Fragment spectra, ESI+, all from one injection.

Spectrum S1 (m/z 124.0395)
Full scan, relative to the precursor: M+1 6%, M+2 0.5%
(80.0501 4) [C5H6N+ (loss of CO2)]  (96.0449 2) [C5H6NO+ (loss of CO)]  (124.0395 100) [C6H6NO2+ (precursor)]
Call: C6H6NO2+; most likely C6H5NO2 as [M+H]+. No structure assigned. Class: Pyridines and derivatives. Retention time: 277 s. CE 35.
Ranked candidates for C6H5NO2 [M+H]+: nicotinic acid, O=C(O)c1cccnc1 0.32; Isonicotinic acid, O=C(O)c1ccncc1 0.18; not listed 0.50

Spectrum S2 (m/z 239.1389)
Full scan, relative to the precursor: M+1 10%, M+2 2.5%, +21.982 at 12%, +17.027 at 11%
(56.0503 14) [C3H6N+]  (84.0814 2)  (89.0602 2)  (110.0604 3) [C6H8NO+]  (136.1123 2)  (148.1121 10) [C10H14N+ (loss of C2H5NO3)]  (149.0961 3) [C10H13O+ (loss of C2H6N2O2)]  (150.1277 2)  (164.1074 7) [C10H14NO+ (loss of C2H5NO2)]  (165.1386 12) [C10H17N2+ (loss of C2H2O3)]
(166.1228 8) [C10H16NO+ (loss of C2H3NO2)]  (176.1072 12) [C11H14NO+ (loss of CH5NO2)]  (193.1337 79) [C11H17N2O+ (loss of CH2O2)]  (194.1180 5) [C11H16NO2+ (loss of CH3NO)]  (212.1283 15) [C11H18NO3+ (loss of HCN)]  (221.1286 22) [C12H17N2O2+ (loss of H2O)]  (239.1390 100) [C12H19N2O3+ (precursor)]
Call: The ion is C12H19N2O3+. Class: Carboxylic acids and derivatives. Retention time: 297 s. CE 35.

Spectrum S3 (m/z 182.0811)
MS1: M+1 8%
(56.0502 3)  (59.0500 14) [C3H7O+]  (95.0498 2)  (96.0450 11) [C5H6NO+ (loss of C4H6O2)]  (124.0395 100) [C6H6NO2+ (loss of C3H6O)]  (139.1230 7)  (164.1072 2)  (182.0813 41) [C9H12NO3+ (precursor)]
Call: C9H12NO3+; most likely C9H11NO3 as [M+H]+. No structure assigned. Class: Pyridines and derivatives. Retention time: 279 s. CE 35.
Ranked candidates for C9H11NO3 [M+H]+: 2-methoxyethyl pyridine-2-carboxylate, COCCOC(=O)c1ccccn1 0.19; 3-hydroxypropyl pyridine-2-carboxylate, O=C(OCCCO)c1ccccn1 0.06; not listed 0.75

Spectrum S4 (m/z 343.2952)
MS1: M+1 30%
(57.0708 4) [C4H9+]  (71.0863 2) [C5H11+]  (83.0863 2) [C6H11+]  (85.1018 3) [C6H13+]  (95.0861 2) [C7H11+]  (154.1233 2)  (183.1745 3) [C12H23O+]  (240.2322 100) [C15H30NO+]  (343.2975 2) [C19H39N2O3+ (precursor)]
Call: [M+H]+, C19H38N2O3, C(CCCCCCC)CCCC(=O)NCCC[N+](C)(C)CC(=O)[O-], Lauramidopropyl betaine [level 2] Chain, branch and double-bond positions are not determined. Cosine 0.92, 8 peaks. Retention time: 287 s. CE 35.

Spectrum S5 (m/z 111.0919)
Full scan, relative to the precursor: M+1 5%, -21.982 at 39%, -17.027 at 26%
(50.0574 1)  (53.0755 1)  (58.0006 1)  (70.0406 2)  (70.0659 17) [C4H8N+ (loss of C2H3N)]  (82.0531 1)  (83.0609 3) [C4H7N2+ (loss of C2H4)]  (84.0719 1)  (88.0049 1)  (94.0656 1) [C6H8N+ (loss of NH3)]
(97.0099 2)  (111.0920 100) [C6H11N2+ (precursor)]
Call: The ion is C6H11N2+. Retention time: 285 s. CE 35.

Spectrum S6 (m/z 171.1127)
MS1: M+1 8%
(72.0451 4) [C3H6NO+ (loss of C5H9NO)]  (83.0862 2)  (89.0715 6) [C3H9N2O+ (loss of C5H6O)]  (100.1126 2)  (108.0813 1)  (125.1075 56) [C7H13N2+ (loss of CH2O2)]  (142.0862 1)  (154.0862 2)  (171.1129 100) [C8H15N2O2+ (precursor)]
Call: C8H15N2O2+; most likely C8H14N2O2 as [M+H]+. No structure assigned. Class: Carboxylic acids and derivatives. Retention time: 293 s. CE 35.

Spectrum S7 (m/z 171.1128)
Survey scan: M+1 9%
(72.0451 6) [C3H6NO+ (loss of C5H9NO)]  (83.0862 2)  (89.0715 7) [C3H9N2O+ (loss of C5H6O)]  (100.1126 2)  (108.0812 1)  (125.1075 55) [C7H13N2+ (loss of CH2O2)]  (154.0864 2) [C8H12NO2+ (loss of NH3)]  (171.1129 100) [C8H15N2O2+ (precursor)]
Call: C8H15N2O2+; most likely C8H14N2O2 as [M+H]+. No structure assigned. Class: Carboxylic acids and derivatives. Retention time: 282 s. CE 35.

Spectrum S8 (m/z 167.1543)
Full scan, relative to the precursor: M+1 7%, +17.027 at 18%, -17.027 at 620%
(65.0337 1)  (65.0945 1)  (83.0203 1)  (107.0858 3) [C8H11+ (loss of C2H8N2)]  (121.1014 1) [C9H13+ (loss of CH6N2)]  (139.0865 1)  (139.1229 3) [C8H15N2+ (loss of C2H4)]  (167.1544 100) [C10H19N2+ (precursor)]
Call: The ion is C10H19N2+. Retention time: 288 s. CE 35.

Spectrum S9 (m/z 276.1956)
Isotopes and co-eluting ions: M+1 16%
(57.0707 14) [C4H9+]  (126.0552 3)  (138.0550 11) [C7H8NO2+]  (144.0654 3)  (161.0961 15) [C11H13O+]  (163.1117 4)  (168.0655 2)  (177.1275 10) [C12H17O+ (loss of C5H9NO)]  (178.1228 3)  (186.0759 2)
(203.1066 4)  (217.1587 8) [C15H21O+ (loss of C2H5NO)]  (220.1332 6) [C13H18NO2+ (loss of C4H8)]  (233.1900 14) [C16H25O+ (loss of HNCO)]  (234.1851 100) [C15H24NO+ (loss of C2H2O)]  (259.1691 5) [C17H23O2+ (loss of NH3)]  (276.1957 34) [C17H26NO2+ (precursor)]
Call: The ion is C17H26NO2+. Retention time: 283 s. CE 35.
Ranked candidates for C17H25NO2 [M+H]+: CC(C)(C)c1cc(C2CC(=O)N2)cc(C(C)(C)C)c1O (in silico) 0.10; 3-(3,5-ditert-butyl-2-hydroxyphenyl)prop-2-enamide, CC(C)(C)c1cc(C=CC(N)=O)c(O)c(C(C)(C)C)c1 0.03; not listed 0.87

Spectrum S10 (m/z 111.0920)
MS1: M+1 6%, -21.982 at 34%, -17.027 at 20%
(69.0707 1) [C5H9+ (loss of CH2N2)]  (70.0406 2)  (70.0658 13) [C4H8N+ (loss of C2H3N)]  (82.0531 2)  (83.0610 2) [C4H7N2+ (loss of C2H4)]  (88.0048 1)  (94.0657 1) [C6H8N+ (loss of NH3)]  (111.0920 100) [C6H11N2+ (precursor)]
Call: The ion is C6H11N2+. Retention time: 297 s. CE 35.

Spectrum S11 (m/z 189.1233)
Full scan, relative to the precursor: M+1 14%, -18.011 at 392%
(55.0550 4)  (60.0533 8)  (69.0454 3)  (72.0815 100) [C4H10N+]  (86.0971 22) [C5H12N+]  (96.9957 2)  (101.0554 2)  (101.0616 3)  (106.9048 7)  (115.1233 4)
(116.0708 3)  (118.0866 22) [C5H12NO2+ (loss of C3H5NO)]  (130.0533 33)  (130.0596 21)  (131.0565 7)  (132.1019 3)  (143.1181 12) [C7H15N2O+ (loss of CH2O2)]  (147.9312 3)  (165.9419 4)  (189.1230 9) [C8H17N2O3+ (precursor)]
Call: C8H17N2O3+; most likely C8H16N2O3 as [M+H]+. No structure assigned. Class: Carboxylic acids and derivatives. Retention time: 301 s. CE 35.

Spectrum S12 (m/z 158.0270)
(53.0394 10) [C4H5+]  (72.0815 7)  (77.0392 4) [C6H5+ phenyl]  (95.0497 100) [C6H7O+ (loss of HNOS)]  (98.0969 3)  (105.0452 28)  (141.0006 58) [C6H5O2S+ (loss of NH3)]
Call: Benzenesulfonamide, C6H7NO2S, [M+H]+, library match (level 2). SMILES N=S(=O)(O)c1ccccc1. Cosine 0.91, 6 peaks. Retention time: 298 s. CE 35.

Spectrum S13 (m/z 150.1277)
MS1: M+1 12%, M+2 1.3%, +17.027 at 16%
(121.0889 1) [C8H11N+•]  (135.1045 2) [C9H13N+•]  (150.1278 100) [C10H16N+ (precursor)]
Call: The ion is C10H16N+. Retention time: 302 s. CE 35.

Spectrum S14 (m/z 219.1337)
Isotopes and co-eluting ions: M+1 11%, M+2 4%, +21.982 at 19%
(55.0551 3)  (60.0452 20) [C2H6NO+]  (69.0706 2)  (72.0815 47) [C4H10N+]  (74.0607 3)  (86.0970 100) [C5H12N+]  (95.0497 7) [C6H7O+]  (105.0453 2)  (113.0602 3)  (120.0659 5) [C4H10NO3+ (loss of C5H9NO)]
(132.1020 19) [C6H14NO2+ (loss of C3H5NO2)]  (141.0006 8)  (173.1284 10) [C8H17N2O2+ (loss of CH2O2)]  (201.1233 2)  (219.1337 16) [C9H19N2O4+ (precursor)]
Call: C9H19N2O4+; most likely C9H18N2O4 as [M+H]+. No structure assigned. Class: Carboxylic acids and derivatives. Retention time: 279 s. CE 35.

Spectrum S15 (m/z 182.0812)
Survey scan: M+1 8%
(59.0500 14) [C3H7O+]  (96.0449 12) [C5H6NO+ (loss of C4H6O2)]  (124.0395 100) [C6H6NO2+ (loss of C3H6O)]  (182.0813 41) [C9H12NO3+ (precursor)]
Call: C9H12NO3+; most likely C9H11NO3 as [M+H]+. No structure assigned. Class: Pyridines and derivatives. Retention time: 302 s. CE 35.
Ranked candidates for C9H11NO3 [M+H]+: 2-methoxyethyl pyridine-2-carboxylate, COCCOC(=O)c1ccccn1 0.19; 3-hydroxypropyl pyridine-2-carboxylate, O=C(OCCCO)c1ccccn1 0.06; not listed 0.75

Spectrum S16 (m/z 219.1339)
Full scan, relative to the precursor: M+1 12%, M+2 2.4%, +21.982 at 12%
(60.0452 31) [C2H6NO+]  (69.0706 2)  (72.0815 50) [C4H10N+]  (74.0608 4)  (86.0971 100) [C5H12N+]  (95.0500 4)  (120.0659 5) [C4H10NO3+ (loss of C5H9NO)]  (132.1022 23) [C6H14NO2+ (loss of C3H5NO2)]  (141.0007 4)  (173.1288 18) [C8H17N2O2+ (loss of CH2O2)]
(201.1237 5) [C9H17N2O3+ (loss of H2O)]  (219.1339 22) [C9H19N2O4+ (precursor)]
Call: C9H19N2O4+; most likely C9H18N2O4 as [M+H]+. No structure assigned. Class: Carboxylic acids and derivatives. Retention time: 291 s. CE 35.

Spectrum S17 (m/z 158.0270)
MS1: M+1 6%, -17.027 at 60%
(53.0394 8) [C4H5+]  (72.0815 6)  (77.0393 5) [C6H5+ (loss of H3NO2S)]  (95.0497 100) [C6H7O+ (loss of HNOS)]  (98.0970 4)  (105.0452 32)  (141.0005 59) [C6H5O2S+ (loss of NH3)]
Call: The ion is C6H8NO2S+. Class: Benzene and substituted derivatives. Retention time: 287 s. CE 35.

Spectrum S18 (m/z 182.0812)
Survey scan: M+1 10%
(59.0499 14) [C3H7O+]  (96.0449 12) [C5H6NO+ (loss of C4H6O2)]  (124.0395 100) [C6H6NO2+ (loss of C3H6O)]  (139.1232 2)  (182.0813 41) [C9H12NO3+ (precursor)]
Call: C9H12NO3+; most likely C9H11NO3 as [M+H]+. No structure assigned. Retention time: 290 s. CE 35.
Ranked candidates for C9H11NO3 [M+H]+: 2-methoxyethyl pyridine-2-carboxylate, COCCOC(=O)c1ccccn1 0.19; 3-hydroxypropyl pyridine-2-carboxylate, O=C(OCCCO)c1ccccn1 0.06; not listed 0.75

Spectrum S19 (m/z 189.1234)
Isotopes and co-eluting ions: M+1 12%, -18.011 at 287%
(55.0550 3)  (60.0533 2)  (69.0455 6) [C3H5N2+]  (72.0815 100) [C4H10N+]  (86.0971 20) [C5H12N+]  (96.9957 3)  (106.9049 5)  (118.0866 19) [C5H12NO2+ (loss of C3H5NO)]  (130.0534 11)  (130.0596 7)
(143.1179 8) [C7H15N2O+ (loss of CH2O2)]  (189.1231 8) [C8H17N2O3+ (precursor)]
Call: C8H17N2O3+; most likely C8H16N2O3 as [M+H]+. No structure assigned. Class: Carboxylic acids and derivatives. Retention time: 289 s. CE 35.

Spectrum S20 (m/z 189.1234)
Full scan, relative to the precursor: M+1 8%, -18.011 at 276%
(55.0551 4) [C4H7+]  (69.0455 3)  (72.0815 100) [C4H10N+]  (86.0970 25) [C5H12N+]  (96.9957 3)  (106.9049 3)  (118.0866 13) [C5H12NO2+ (loss of C3H5NO)]  (130.0535 2)  (143.1179 5) [C7H15N2O+ (loss of CH2O2)]  (189.1232 9) [C8H17N2O3+ (precursor)]
Call: Level 3: related to the [M+H]+ ion of a known compound, CCCC(NC(C)=O)C(=O)O, with +CH3N (+29.0265 Da). Ion C8H17N2O3+, neutral C8H16N2O3. The link is tentative. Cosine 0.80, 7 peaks. Retention time: 278 s. CE 35.

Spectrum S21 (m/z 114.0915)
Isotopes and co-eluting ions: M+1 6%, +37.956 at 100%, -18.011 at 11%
(58.0659 2) [C3H8N+ (loss of C3H4O)]  (66.9933 1)  (69.0706 4) [C5H9+ (loss of CH3NO)]  (70.0658 1) [C4H8N+ (loss of C2H4O)]  (72.0814 2) [C4H10N+ (loss of C2H2O)]  (79.0549 5) [C6H7+ (loss of H2O + NH3)]  (85.0767 1)  (86.0606 2) [C4H8NO+ (loss of C2H4)]  (96.0811 5) [C6H10N+ (loss of H2O)]  (97.0652 2) [C6H9O+ (loss of NH3)]
(114.0917 100) [C6H12NO+ (precursor)]
Call: The ion is C6H12NO+. Retention time: 283 s. CE 35.

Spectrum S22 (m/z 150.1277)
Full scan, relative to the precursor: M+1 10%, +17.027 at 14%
(121.0889 1) [C8H11N+•]  (135.1044 2) [C9H13N+•]  (150.1278 100) [C10H16N+ (precursor)]
Call: The ion is C10H16N+. Retention time: 290 s. CE 35.

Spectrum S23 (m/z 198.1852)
(57.0706 2) [C4H9+]  (69.0705 3) [C5H9+]  (75.0324 2)  (81.0705 2) [C6H9+]  (83.0861 4) [C6H11+]  (95.0610 3)  (100.1125 7) [C6H14N+ (loss of C6H10O)]  (109.0416 1)  (118.1229 8) [C6H16NO+ (loss of C6H8)]  (138.0915 2)
(141.1794 1)  (152.1064 2)  (163.1487 2) [C12H19+ (loss of H2O + NH3)]  (180.1017 2)  (198.1855 100) [C12H24NO+ (precursor)]
Call: The ion is C12H24NO+. Retention time: 296 s. CE 35.

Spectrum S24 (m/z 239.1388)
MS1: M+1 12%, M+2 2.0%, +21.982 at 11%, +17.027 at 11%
(56.0503 15) [C3H6N+]  (89.0602 2)  (110.0603 3)  (121.1015 2)  (124.0760 2)  (124.1123 2)  (136.1119 2)  (148.1122 11) [C10H14N+ (loss of C2H5NO3)]  (149.0960 4) [C10H13O+ (loss of C2H6N2O2)]  (164.1073 7) [C10H14NO+ (loss of C2H5NO2)]
(165.1387 13) [C10H17N2+ (loss of C2H2O3)]  (166.1229 8) [C10H16NO+ (loss of C2H3NO2)]  (176.1071 12) [C11H14NO+ (loss of CH5NO2)]  (184.1333 2)  (193.1337 79) [C11H17N2O+ (loss of CH2O2)]  (194.1177 5) [C11H16NO2+ (loss of CH3NO)]  (212.1282 15) [C11H18NO3+ (loss of HCN)]  (221.1286 24) [C12H17N2O2+ (loss of H2O)]  (239.1390 100) [C12H19N2O3+ (precursor)]
Call: The ion is C12H19N2O3+. Class: Carboxylic acids and derivatives. Retention time: 286 s. CE 35.

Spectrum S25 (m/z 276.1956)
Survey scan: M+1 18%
(57.0707 14) [C4H9+]  (126.0551 4) [C6H8NO2+]  (138.0550 19) [C7H8NO2+]  (144.0656 4)  (161.0962 16) [C11H13O+]  (163.1118 4)  (168.0656 4)  (177.1275 10) [C12H17O+ (loss of C5H9NO)]  (178.1227 3)  (186.0763 3)
(203.1067 5) [C13H15O2+ (loss of C4H11N)]  (217.1587 8) [C15H21O+ (loss of C2H5NO)]  (220.1333 6) [C13H18NO2+ (loss of C4H8)]  (233.1899 15) [C16H25O+ (loss of HNCO)]  (234.1852 100) [C15H24NO+ (loss of C2H2O)]  (259.1689 5)  (276.1957 35) [C17H26NO2+ (precursor)]
Call: The ion is C17H26NO2+. Retention time: 295 s. CE 35.
Ranked candidates for C17H25NO2 [M+H]+: CC(C)(C)c1cc(C2CC(=O)N2)cc(C(C)(C)C)c1O (in silico) 0.10; 3-(3,5-ditert-butyl-2-hydroxyphenyl)prop-2-enamide, CC(C)(C)c1cc(C=CC(N)=O)c(O)c(C(C)(C)C)c1 0.03; not listed 0.87

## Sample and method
Mass spectrometer: Q Exactive
Preparation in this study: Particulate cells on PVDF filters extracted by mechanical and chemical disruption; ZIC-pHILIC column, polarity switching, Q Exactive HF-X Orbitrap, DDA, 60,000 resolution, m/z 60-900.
Sample: material: marine particulate matter on filter; time: 24 hours; setting: Puget Sound seawater, 8 m depth, summer; treatment: 13C7,15N-labelled homarine; method: HILIC positive mode DDA; dose: 90 nM; latitude and longitude as deposited: 48.15 N, 123.01 W
Title: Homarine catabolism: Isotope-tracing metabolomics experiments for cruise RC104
